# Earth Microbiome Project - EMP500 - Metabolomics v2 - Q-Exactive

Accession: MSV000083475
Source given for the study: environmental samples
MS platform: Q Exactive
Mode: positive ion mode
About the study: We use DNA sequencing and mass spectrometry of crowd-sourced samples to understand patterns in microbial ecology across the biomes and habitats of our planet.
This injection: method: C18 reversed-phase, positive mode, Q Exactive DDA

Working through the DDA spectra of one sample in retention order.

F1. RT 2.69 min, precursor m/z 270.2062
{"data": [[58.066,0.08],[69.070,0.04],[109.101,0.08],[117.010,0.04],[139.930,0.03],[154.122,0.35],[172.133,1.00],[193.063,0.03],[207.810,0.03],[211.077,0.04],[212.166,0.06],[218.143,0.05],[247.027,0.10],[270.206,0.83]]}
C15H28NO3+; most likely C15H27NO3 as [M+H]+. No structure assigned.
Assigned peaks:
58.066 C3H8N+
109.101 C8H13+
154.122 C9H16NO+
172.133 C9H18NO2+ (loss of C6H10O)
270.206 C15H28NO3+ (precursor)

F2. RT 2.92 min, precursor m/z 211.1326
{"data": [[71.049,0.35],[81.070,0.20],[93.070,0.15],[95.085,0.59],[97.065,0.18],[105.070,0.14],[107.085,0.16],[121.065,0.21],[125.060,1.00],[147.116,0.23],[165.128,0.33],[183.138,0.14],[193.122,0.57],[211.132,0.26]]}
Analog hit: 2-(6-hydroxy-6-methyloctyl)-2H-furan-5-one | CCC(C)(O)CCCCCC1C=CC(=O)O1 | [M+H-H2O]+ | delta +1.9793 | +O -CH2. That gives C12H19O3+. The scaffold is a hypothesis.
Assigned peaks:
71.049 C4H7O+
81.070 C6H9+
93.070 C7H9+
95.085 C7H11+
97.065 C6H9O+
105.070 C8H9+
107.085 C8H11+
121.065 C8H9O+ (loss of C4H10O2)
125.060 C7H9O2+ (loss of C5H10O)
147.116 C11H15+ (loss of CH2O2 + H2O)
165.128 C11H17O+ (loss of CH2O2)
193.122 C12H17O2+ (loss of H2O)
211.132 C12H19O3+ (precursor)

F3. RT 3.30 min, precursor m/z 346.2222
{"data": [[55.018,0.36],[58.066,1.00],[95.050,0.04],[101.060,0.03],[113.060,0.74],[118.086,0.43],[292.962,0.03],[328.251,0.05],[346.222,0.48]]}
Best ion formula, uncertain: C17H32NO6+.
Assigned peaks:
55.018 C3H3O+
58.066 C3H8N+
113.060 C6H9O2+
118.086 C5H12NO2+
346.222 C17H32NO6+ (precursor)

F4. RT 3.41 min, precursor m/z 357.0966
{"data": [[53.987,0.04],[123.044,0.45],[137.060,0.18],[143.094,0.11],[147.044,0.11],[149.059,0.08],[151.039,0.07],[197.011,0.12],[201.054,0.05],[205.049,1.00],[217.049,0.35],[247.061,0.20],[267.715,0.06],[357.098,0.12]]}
C19H17O7+; most likely C19H16O7 as [M+H]+. No structure assigned. Likely class: Flavonoids.
Assigned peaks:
123.044 C7H7O2+
137.060 C8H9O2+
147.044 C9H7O2+
149.059 C9H9O2+
151.039 C8H7O3+
201.054 C12H9O3+
205.049 C11H9O4+
217.049 C12H9O4+
247.061 C13H11O5+
357.098 C19H17O7+ (precursor)

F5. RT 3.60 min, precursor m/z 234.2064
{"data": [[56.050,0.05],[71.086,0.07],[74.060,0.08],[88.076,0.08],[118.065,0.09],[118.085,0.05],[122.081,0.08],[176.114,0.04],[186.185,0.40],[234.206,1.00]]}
The ion is C12H28NO3+. Likely class: Organonitrogen compounds.
Assigned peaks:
56.050 C3H6N+
71.086 C5H11+
74.060 C3H8NO+
88.076 C4H10NO+
118.085 C5H12NO2+
122.081 C4H12NO3+
186.185 C11H24NO+ (loss of CH4O2)
234.206 C12H28NO3+ (precursor)

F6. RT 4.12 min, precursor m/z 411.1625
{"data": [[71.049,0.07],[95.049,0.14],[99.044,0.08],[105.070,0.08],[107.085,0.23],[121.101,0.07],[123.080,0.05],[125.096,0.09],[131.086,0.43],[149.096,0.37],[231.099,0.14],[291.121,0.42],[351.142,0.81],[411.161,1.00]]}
C18H28NaO9+; most likely C18H28O9 as [M+Na]+. No structure assigned.
Assigned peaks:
71.049 C4H7O+
95.049 C6H7O+
99.044 C5H7O2+
105.070 C8H9+
107.085 C8H11+
121.101 C9H13+
123.080 C8H11O+
125.096 C8H13O+
131.086 C10H11+
149.096 C10H13O+
231.099 C12H16NaO3+
291.121 C14H20NaO5+
351.142 C16H24NaO7+ (loss of C2H4O2)
411.161 C18H28NaO9+ (precursor)

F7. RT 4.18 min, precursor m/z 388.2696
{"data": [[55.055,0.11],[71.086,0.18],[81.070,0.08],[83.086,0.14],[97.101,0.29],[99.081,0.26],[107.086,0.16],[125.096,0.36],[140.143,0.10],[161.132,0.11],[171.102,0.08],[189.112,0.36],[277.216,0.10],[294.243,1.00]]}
The ion is C20H38NO6+.
Assigned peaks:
55.055 C4H7+
71.086 C5H11+
81.070 C6H9+
83.086 C6H11+
97.101 C7H13+
99.081 C6H11O+
107.086 C8H11+
125.096 C8H13O+
140.143 C9H18N+
161.132 C12H17+
171.102 C9H15O3+
189.112 C9H17O4+
277.216 C18H29O2+
294.243 C18H32NO2+ (loss of C2H6O4)

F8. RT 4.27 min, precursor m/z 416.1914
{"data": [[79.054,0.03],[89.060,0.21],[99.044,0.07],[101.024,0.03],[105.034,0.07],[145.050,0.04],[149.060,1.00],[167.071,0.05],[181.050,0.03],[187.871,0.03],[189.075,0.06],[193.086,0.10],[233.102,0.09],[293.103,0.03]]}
C19H30NO9+; most likely C19H26O9 as [M+NH4]+. No structure assigned. Likely class: Benzene and substituted derivatives.
Candidates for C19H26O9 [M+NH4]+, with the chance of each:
O=C(CCC(=O)OCCOCCOC(=O)c1ccccc1)OCCOCCO (in silico), p=0.21
none of these, p=0.79
Assigned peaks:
89.060 C4H9O2+
99.044 C5H7O2+
105.034 C7H5O+
145.050 C6H9O4+
149.060 C9H9O2+
167.071 C9H11O3+
189.075 C8H13O5+
193.086 C11H13O3+
233.102 C10H17O6+

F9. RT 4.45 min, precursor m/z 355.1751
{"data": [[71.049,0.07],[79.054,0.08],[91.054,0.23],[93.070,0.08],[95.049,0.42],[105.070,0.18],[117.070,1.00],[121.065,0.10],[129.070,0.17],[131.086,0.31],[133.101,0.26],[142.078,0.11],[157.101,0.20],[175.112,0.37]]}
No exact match. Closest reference: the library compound, CC(=O)CCC1=C(C)C(OC2OC(CO)C(O)C(O)C2O)C(O)CC1(C)C ([M+H-H2O]+ 371.2064), shifted by -16.0313 (-CH4). That gives C18H27O7+. The scaffold is a hypothesis.
Assigned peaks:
79.054 C6H7+
91.054 C7H7+
93.070 C7H9+
95.049 C6H7O+
105.070 C8H9+
117.070 C9H9+
129.070 C10H9+
131.086 C10H11+
133.101 C10H13+
142.078 C11H10+•
157.101 C12H13+
175.112 C12H15O+

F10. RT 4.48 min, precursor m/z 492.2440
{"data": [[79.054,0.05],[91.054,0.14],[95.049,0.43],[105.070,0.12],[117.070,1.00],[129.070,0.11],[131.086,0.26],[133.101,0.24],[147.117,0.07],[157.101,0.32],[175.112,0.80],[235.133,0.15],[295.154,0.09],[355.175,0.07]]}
C22H38NO11+; most likely C22H34O11 as [M+NH4]+. No structure assigned.
Assigned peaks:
79.054 C6H7+
91.054 C7H7+
95.049 C6H7O+
105.070 C8H9+
117.070 C9H9+
129.070 C10H9+
131.086 C10H11+
133.101 C10H13+
147.117 C11H15+
157.101 C12H13+
175.112 C12H15O+
235.133 C14H19O3+
295.154 C16H23O5+
355.175 C18H27O7+

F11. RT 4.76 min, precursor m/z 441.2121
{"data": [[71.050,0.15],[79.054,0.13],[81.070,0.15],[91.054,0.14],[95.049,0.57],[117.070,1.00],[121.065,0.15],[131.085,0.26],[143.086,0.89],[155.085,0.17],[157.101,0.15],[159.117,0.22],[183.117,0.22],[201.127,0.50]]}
Level 3: related to the [M+H]+ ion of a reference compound, C=CC1(C)CC(OC(=O)C(=C)C(O)CO)C(C(=C)C(=O)OC)C(O)C1C(=C)CO, with +CH2O (+30.0106 Da). Formula C22H32O9, [M+H]+. The formula is firmer than the structure.
Assigned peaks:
79.054 C6H7+
81.070 C6H9+
91.054 C7H7+
95.049 C6H7O+
117.070 C9H9+
121.065 C8H9O+
131.085 C10H11+
143.086 C11H11+
155.085 C12H11+
157.101 C12H13+
159.117 C12H15+
183.117 C14H15+
201.127 C14H17O+

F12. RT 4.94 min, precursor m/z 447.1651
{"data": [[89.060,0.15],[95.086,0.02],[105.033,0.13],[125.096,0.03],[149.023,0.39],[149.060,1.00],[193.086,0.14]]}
Best ion formula, uncertain: C23H27O9+. Likely class: Benzene and substituted derivatives.
Assigned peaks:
89.060 C4H9O2+
105.033 C7H5O+
149.023 C8H5O3+
149.060 C9H9O2+
193.086 C11H13O3+

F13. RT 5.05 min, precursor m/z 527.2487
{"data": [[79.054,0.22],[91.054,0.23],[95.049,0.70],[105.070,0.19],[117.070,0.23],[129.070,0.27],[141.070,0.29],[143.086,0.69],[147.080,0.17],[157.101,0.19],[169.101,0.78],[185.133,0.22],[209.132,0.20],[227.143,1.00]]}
The ion is C26H39O11+.
Assigned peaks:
79.054 C6H7+
91.054 C7H7+
95.049 C6H7O+
105.070 C8H9+
117.070 C9H9+
129.070 C10H9+
141.070 C11H9+
143.086 C11H11+
147.080 C10H11O+
157.101 C12H13+
169.101 C13H13+
185.133 C14H17+
209.132 C16H17+
227.143 C16H19O+

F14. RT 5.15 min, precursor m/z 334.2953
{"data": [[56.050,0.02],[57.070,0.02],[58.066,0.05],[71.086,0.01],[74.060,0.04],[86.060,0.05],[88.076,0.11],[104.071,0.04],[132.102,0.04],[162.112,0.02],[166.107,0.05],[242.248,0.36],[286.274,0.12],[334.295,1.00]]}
The ion is C18H40NO4+. Likely class: Organonitrogen compounds.
Assigned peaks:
56.050 C3H6N+
57.070 C4H9+
58.066 C3H8N+
74.060 C3H8NO+
86.060 C4H8NO+
88.076 C4H10NO+
104.071 C4H10NO2+
132.102 C6H14NO2+
162.112 C7H16NO3+
166.107 C6H16NO4+
242.248 C15H32NO+ (loss of C3H8O3)
286.274 C17H36NO2+ (loss of CH4O2)
334.295 C18H40NO4+ (precursor)

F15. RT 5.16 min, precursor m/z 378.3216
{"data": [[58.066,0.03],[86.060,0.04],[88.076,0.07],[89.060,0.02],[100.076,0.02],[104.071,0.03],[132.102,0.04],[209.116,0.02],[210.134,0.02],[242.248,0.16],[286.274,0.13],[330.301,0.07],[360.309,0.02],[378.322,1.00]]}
The ion is C20H44NO5+.
Assigned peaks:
58.066 C3H8N+
86.060 C4H8NO+
88.076 C4H10NO+
100.076 C5H10NO+
104.071 C4H10NO2+
132.102 C6H14NO2+
210.134 C8H20NO5+
242.248 C15H32NO+
286.274 C17H36NO2+ (loss of C3H8O3)
330.301 C19H40NO3+ (loss of CH4O2)
378.322 C20H44NO5+ (precursor)

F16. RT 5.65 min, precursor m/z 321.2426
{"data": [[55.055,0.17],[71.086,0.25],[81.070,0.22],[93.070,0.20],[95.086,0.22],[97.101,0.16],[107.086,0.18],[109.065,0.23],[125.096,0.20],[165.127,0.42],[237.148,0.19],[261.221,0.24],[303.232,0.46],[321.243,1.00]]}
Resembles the [M+H-2H2O]+ spectrum of 8-hydroxy-8-(3-octyloxiran-2-yl)octanoic acid (CCCCCCCCC1OC1C(O)CCCCCCC(=O)O, m/z 279.2319); the precursor differs by +C2H2O. That gives C20H33O3+. The scaffold is a hypothesis.
Assigned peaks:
55.055 C4H7+
71.086 C5H11+
81.070 C6H9+
93.070 C7H9+
95.086 C7H11+
97.101 C7H13+
107.086 C8H11+
109.065 C7H9O+
125.096 C8H13O+
165.127 C11H17O+
237.148 C14H21O3+ (loss of C6H12)
261.221 C18H29O+ (loss of C2H4O2)
303.232 C20H31O2+ (loss of H2O)
321.243 C20H33O3+ (precursor)

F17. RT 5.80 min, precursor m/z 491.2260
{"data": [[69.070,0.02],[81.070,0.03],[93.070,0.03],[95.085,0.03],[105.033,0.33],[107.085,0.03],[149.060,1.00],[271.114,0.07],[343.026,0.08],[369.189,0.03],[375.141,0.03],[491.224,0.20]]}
C24H36NaO9+; most likely C24H36O9 as [M+Na]+. No structure assigned. Likely class: Benzene and substituted derivatives.
Assigned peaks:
105.033 C7H5O+
149.060 C9H9O2+
271.114 C11H20NaO6+
491.224 C24H36NaO9+ (precursor)

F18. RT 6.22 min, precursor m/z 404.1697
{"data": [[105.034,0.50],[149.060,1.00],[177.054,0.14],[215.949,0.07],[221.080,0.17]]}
C21H26NO7+; most likely C21H22O7 as [M+NH4]+. No structure assigned.
Candidates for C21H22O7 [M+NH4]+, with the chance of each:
O=C(OCCOCCOCCOC(=O)c1ccccc1)C(=O)c1ccccc1, p=0.44
CC(OC(=O)c1ccccc1)C(=O)OCCOCCOC(=O)c1ccccc1 (in silico), p=0.08
none of these, p=0.48
Assigned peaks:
105.034 C7H5O+
149.060 C9H9O2+
177.054 C10H9O3+
221.080 C12H13O4+

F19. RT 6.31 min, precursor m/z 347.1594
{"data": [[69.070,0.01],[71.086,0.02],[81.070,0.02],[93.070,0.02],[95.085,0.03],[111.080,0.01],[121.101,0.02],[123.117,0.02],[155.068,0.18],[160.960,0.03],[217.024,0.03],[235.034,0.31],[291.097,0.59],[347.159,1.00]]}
C14H29NaO6P+; most likely C14H29O6P as [M+Na]+. No structure assigned.
Candidates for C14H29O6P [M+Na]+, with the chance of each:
CCCCOC(=O)COP(=O)(OCCCC)OCCCC (in silico), p=0.17
none of these, p=0.83
Assigned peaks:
95.085 C7H11+
155.068 C6H12NaO3+
160.960 C2H3NaO5P+
217.024 C6H11NaO5P+
235.034 C6H13NaO6P+
291.097 C10H21NaO6P+ (loss of C4H8)
347.159 C14H29NaO6P+ (precursor)

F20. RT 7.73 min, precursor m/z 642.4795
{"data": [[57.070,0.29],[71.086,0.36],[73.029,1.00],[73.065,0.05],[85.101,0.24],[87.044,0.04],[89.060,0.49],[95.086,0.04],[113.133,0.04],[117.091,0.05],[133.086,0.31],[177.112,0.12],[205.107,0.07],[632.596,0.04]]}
C32H68NO11+; most likely C32H64O11 as [M+NH4]+. No structure assigned.
Candidates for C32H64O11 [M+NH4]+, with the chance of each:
CCCCCCCCCCCCCOCCOCCOCCOCCOCCOCCOCCOCCOCCOC=O (in silico), p=0.15
CCCCCCCCCCCCCOCCOCCOCCOCCOCCOCCOCCOCCOCCC(=O)O, p=0.05
none of these, p=0.80
Assigned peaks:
57.070 C4H9+
71.086 C5H11+
73.029 C3H5O2+
73.065 C4H9O+
85.101 C6H13+
87.044 C4H7O2+
89.060 C4H9O2+
95.086 C7H11+
117.091 C6H13O2+
133.086 C6H13O3+
177.112 C8H17O4+
205.107 C9H17O5+

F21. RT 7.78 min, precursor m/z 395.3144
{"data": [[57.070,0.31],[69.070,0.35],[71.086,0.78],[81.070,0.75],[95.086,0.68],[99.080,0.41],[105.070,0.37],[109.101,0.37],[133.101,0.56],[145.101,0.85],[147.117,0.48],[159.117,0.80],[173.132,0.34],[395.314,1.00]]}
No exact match. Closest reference: Methyl Deoxycholate, COC(=O)CCC(C)C1CCC2C3CCC4CC(O)CCC4(C)C3CC(O)C12C ([M+H]+ 407.3156), shifted by -12.0000 (-C). So [M+H]+ of C24H42O4. Treat the relationship as a lead only.
Assigned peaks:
57.070 C4H9+
69.070 C5H9+
71.086 C5H11+
81.070 C6H9+
95.086 C7H11+
99.080 C6H11O+
105.070 C8H9+
109.101 C8H13+
133.101 C10H13+
145.101 C11H13+
147.117 C11H15+
159.117 C12H15+
173.132 C13H17+
395.314 C24H43O4+ (precursor)

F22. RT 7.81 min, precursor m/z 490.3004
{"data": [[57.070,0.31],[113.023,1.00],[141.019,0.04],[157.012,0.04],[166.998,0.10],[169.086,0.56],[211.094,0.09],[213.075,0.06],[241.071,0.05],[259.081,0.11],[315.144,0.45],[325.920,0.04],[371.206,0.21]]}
C24H44NO9+; most likely C24H40O9 as [M+NH4]+. No structure assigned. Likely class: Carboxylic acids and derivatives.
Candidates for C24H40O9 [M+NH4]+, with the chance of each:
tetrakis(2-methylpropyl) oxolane-2,3,4,5-tetracarboxylate, CC(C)COC(=O)C1OC(C(=O)OCC(C)C)C(C(=O)OCC(C)C)C1C(=O)OCC(C)C, p=0.10
tetrabutyl oxolane-2,3,4,5-tetracarboxylate, CCCCOC(=O)C1OC(C(=O)OCCCC)C(C(=O)OCCCC)C1C(=O)OCCCC, p=0.08
none of these, p=0.82
Assigned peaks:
57.070 C4H9+
113.023 C5H5O3+
141.019 C6H5O4+
157.012 C6H5O5+
169.086 C9H13O3+
213.075 C10H13O5+
241.071 C11H13O6+
259.081 C11H15O7+
315.144 C15H23O7+
371.206 C19H31O7+

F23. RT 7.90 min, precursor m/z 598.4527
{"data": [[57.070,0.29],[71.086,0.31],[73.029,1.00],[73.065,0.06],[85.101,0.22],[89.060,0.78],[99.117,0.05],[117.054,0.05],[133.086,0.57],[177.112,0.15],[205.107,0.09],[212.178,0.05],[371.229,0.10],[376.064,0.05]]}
C30H64NO10+; most likely C30H60O10 as [M+NH4]+. No structure assigned. Likely class: Carboxylic acids and derivatives.
Candidates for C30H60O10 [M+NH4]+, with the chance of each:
CCCCCCCCCCCCCOCCOCCOCCOCCOCCOCCOCCOCCOC=O (in silico), p=0.18
CCCCCCCCCCCCCOCCOCCOCCOCCOCCOCCOCCOCCC(=O)O, p=0.04
none of these, p=0.78
Assigned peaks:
57.070 C4H9+
71.086 C5H11+
73.029 C3H5O2+
73.065 C4H9O+
85.101 C6H13+
89.060 C4H9O2+
99.117 C7H15+
117.054 C5H9O3+
133.086 C6H13O3+
177.112 C8H17O4+
205.107 C9H17O5+

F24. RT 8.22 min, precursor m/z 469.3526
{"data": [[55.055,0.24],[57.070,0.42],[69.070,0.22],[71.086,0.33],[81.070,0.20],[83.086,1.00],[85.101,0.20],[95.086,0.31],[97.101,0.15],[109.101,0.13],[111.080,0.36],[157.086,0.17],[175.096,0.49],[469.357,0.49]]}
Best ion formula, uncertain: C27H49O6+.
Assigned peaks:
55.055 C4H7+
57.070 C4H9+
69.070 C5H9+
71.086 C5H11+
81.070 C6H9+
83.086 C6H11+
85.101 C6H13+
95.086 C7H11+
97.101 C7H13+
109.101 C8H13+
111.080 C7H11O+
157.086 C8H13O3+
175.096 C8H15O4+
469.357 C27H49O6+ (precursor)

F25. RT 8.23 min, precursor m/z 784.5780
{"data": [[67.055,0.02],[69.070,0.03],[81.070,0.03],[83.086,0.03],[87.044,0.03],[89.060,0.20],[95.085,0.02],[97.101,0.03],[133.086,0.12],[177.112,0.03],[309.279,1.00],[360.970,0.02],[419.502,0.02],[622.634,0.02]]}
C40H82NO13+; most likely C40H78O13 as [M+NH4]+. No structure assigned.
Candidates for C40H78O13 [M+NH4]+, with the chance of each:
CCCCCCCCC=CCCCCCCCC(=O)OCCOCCOCCOCCOCCOCCOCCOCCOCCOCCOCCO (in silico), p=0.20
none of these, p=0.80
Assigned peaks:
89.060 C4H9O2+
133.086 C6H13O3+
309.279 C20H37O2+

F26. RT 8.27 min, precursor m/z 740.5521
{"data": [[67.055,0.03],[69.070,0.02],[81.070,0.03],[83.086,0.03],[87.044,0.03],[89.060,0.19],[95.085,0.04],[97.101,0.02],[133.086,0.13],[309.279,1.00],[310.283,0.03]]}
C38H78NO12+; most likely C38H74O12 as [M+NH4]+. No structure assigned. Likely class: Fatty Acyls.
Candidates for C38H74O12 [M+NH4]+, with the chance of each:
CCCCCCCCC=CCCCCCCCC(=O)OCCOCCOCCOCCOCCOCCOCCOCCOCCOCCO (in silico), p=0.22
none of these, p=0.78
Assigned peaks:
89.060 C4H9O2+
95.085 C7H11+
133.086 C6H13O3+
309.279 C20H37O2+

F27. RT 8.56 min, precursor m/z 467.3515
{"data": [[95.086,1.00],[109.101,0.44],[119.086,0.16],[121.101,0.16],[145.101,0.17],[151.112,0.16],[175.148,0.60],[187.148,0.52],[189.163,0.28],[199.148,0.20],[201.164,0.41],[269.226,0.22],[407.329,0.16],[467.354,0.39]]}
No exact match. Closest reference: a known compound, CC(=CCCC(C)C1CCC2(C)C3=CCC4C(C)(C)C(=O)CCC4(C)C3CCC12C)C(=O)O ([M+H-H2O]+ 437.3414), shifted by +30.0106 (+CH2O). That gives C31H47O3+. The link is tentative.
Assigned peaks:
95.086 C7H11+
109.101 C8H13+
119.086 C9H11+
121.101 C9H13+
145.101 C11H13+
151.112 C10H15O+
175.148 C13H19+
187.148 C14H19+
189.163 C14H21+
201.164 C15H21+
467.354 C31H47O3+ (precursor)

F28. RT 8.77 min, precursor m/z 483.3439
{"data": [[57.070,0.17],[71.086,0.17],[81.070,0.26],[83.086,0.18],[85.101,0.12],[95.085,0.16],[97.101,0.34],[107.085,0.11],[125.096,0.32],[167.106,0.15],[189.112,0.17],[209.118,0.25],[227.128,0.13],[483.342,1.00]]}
The ion is C29H48NaO4+. This ion alone may not settle the call.
Assigned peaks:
57.070 C4H9+
71.086 C5H11+
81.070 C6H9+
83.086 C6H11+
85.101 C6H13+
95.085 C7H11+
97.101 C7H13+
107.085 C8H11+
125.096 C8H13O+
167.106 C10H15O2+
189.112 C9H17O4+
209.118 C12H17O3+
227.128 C12H19O4+
483.342 C29H48NaO4+ (precursor)
